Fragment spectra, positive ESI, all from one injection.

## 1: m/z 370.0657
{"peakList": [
  {"mz": 370.066, "intensity": 100, "ion": "C15H14F2N3O4S+ precursor"},
  {"mz": 138.053, "intensity": 36, "ion": "C7H8NO2+"},
  {"mz": 170.027, "intensity": 18},
  {"mz": 201.046, "intensity": 8},
  {"mz": 126.055, "intensity": 8},
  {"mz": 110.059, "intensity": 6},
  {"mz": 139.060, "intensity": 6},
  {"mz": 108.044, "intensity": 4},
  {"mz": 136.047, "intensity": 4},
  {"mz": 181.039, "intensity": 4}
]}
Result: Likely formula C15H13F2N3O4S ([M+H]+, ion C15H14F2N3O4S+). Confidence 0.93. Eluted at 2.9 min.
Ranked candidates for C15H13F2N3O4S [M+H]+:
- COc1c(CS(=O)c2nc3ccc(OC(F)F)cc3[nH]2)[nH]ccc1=O 30%
- COc1c(CSc2nc3cc(O)c(OC(F)F)cc3[nH]2)[nH]ccc1=O (in silico) 3%
- other 67%

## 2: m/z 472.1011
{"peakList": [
  {"mz": 296.069, "intensity": 100},
  {"mz": 198.020, "intensity": 14, "ion": "C8H8NO3S+"},
  {"mz": 297.071, "intensity": 14},
  {"mz": 134.060, "intensity": 6, "ion": "C8H8NO+"},
  {"mz": 188.081, "intensity": 5, "ion": "C10H10N3O+"},
  {"mz": 298.066, "intensity": 4},
  {"mz": 136.073, "intensity": 3}
]}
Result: Likely formula C18H21N3O10S ([M+H]+, ion C18H22N3O10S+). Confidence 0.93. Eluted at 3.0 min.
Ranked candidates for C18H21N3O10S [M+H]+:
- CC(=O)Nc1ccc(S(=O)(=O)N(c2cc(C)on2)C2OC(C(=O)O)C(O)C(O)C2O)cc1 (in silico) 18%
- CC(=O)Nc1ccc(S(=O)(=O)Nc2cc(CC3OC(C(=O)O)C(O)C(O)C3O)on2)cc1 (in silico) 3%
- other 79%

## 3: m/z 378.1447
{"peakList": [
  {"mz": 378.145, "intensity": 100, "ion": "C18H21FN3O5+ precursor"},
  {"mz": 317.154, "intensity": 36},
  {"mz": 361.143, "intensity": 25},
  {"mz": 247.086, "intensity": 15},
  {"mz": 316.146, "intensity": 10, "ion": "C17H19FN3O2+ (loss of CH2O3)"},
  {"mz": 246.082, "intensity": 10},
  {"mz": 232.076, "intensity": 9},
  {"mz": 254.101, "intensity": 8, "ion": "C12H16NO5+"},
  {"mz": 273.105, "intensity": 5},
  {"mz": 231.058, "intensity": 5, "ion": "C17H8F+"}
]}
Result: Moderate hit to Levofloxacin N-oxide, CC1COc2c(N3CC[N+](C)([O-])CC3)c(F)cc3c(=O)c(C(=O)O)cn1c23; C18H20FN3O5 as [M+H]+. The formula is firmer than the structure. Eluted at 3.0 min.

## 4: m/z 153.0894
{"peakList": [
  {"mz": 111.042, "intensity": 100, "ion": "C6H7O2+ (loss of C3H6)"},
  {"mz": 153.089, "intensity": 17, "ion": "C9H13O2+ precursor"},
  {"mz": 137.058, "intensity": 14, "ion": "C8H9O2+ (loss of CH4)"},
  {"mz": 121.039, "intensity": 13},
  {"mz": 138.059, "intensity": 9},
  {"mz": 151.076, "intensity": 9},
  {"mz": 107.046, "intensity": 8},
  {"mz": 123.043, "intensity": 7, "ion": "C7H7O2+ (loss of C2H6)"},
  {"mz": 112.047, "intensity": 6},
  {"mz": 95.052, "intensity": 4}
]}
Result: Likely formula C9H12O2 ([M+H]+, ion C9H13O2+). Confidence 0.94. Eluted at 3.1 min.
Ranked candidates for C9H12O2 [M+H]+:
- 4-propylbenzene-1,2-diol, CCCc1ccc(O)c(O)c1 11%
- 2-Isopropyl-1,4-benzenediol, CC(C)c1cc(O)ccc1O 5%
- 3-propylcatechol, CCCc1cccc(O)c1O 5%
- other 79%

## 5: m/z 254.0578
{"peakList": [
  {"mz": 254.058, "intensity": 100, "ion": "C10H12N3O3S+ precursor"},
  {"mz": 156.010, "intensity": 56, "ion": "C6H6NO2S+ (loss of C4H6N2O)"},
  {"mz": 108.043, "intensity": 14, "ion": "C6H6NO+"},
  {"mz": 99.054, "intensity": 9, "ion": "C4H7N2O+"},
  {"mz": 92.049, "intensity": 9, "ion": "C6H6N+"},
  {"mz": 188.080, "intensity": 7, "ion": "C10H10N3O+ (loss of H2O2S)"},
  {"mz": 93.056, "intensity": 7},
  {"mz": 147.076, "intensity": 5},
  {"mz": 157.014, "intensity": 5},
  {"mz": 190.094, "intensity": 4, "ion": "C10H12N3O+ (loss of O2S)"}
]}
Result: Likely formula C10H11N3O3S ([M+H]+, ion C10H12N3O3S+). Class: Benzene and substituted derivatives. Confidence 0.97. Eluted at 3.1 min.

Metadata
Sample origin: Homo sapiens
Acquired on: maXis
Study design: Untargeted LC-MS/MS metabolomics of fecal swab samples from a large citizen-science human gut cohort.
Clinical group: unhealthy (not otherwise specified)
Material: feces
Extract: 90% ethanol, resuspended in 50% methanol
Project: AmericanGut3K dataset
Repository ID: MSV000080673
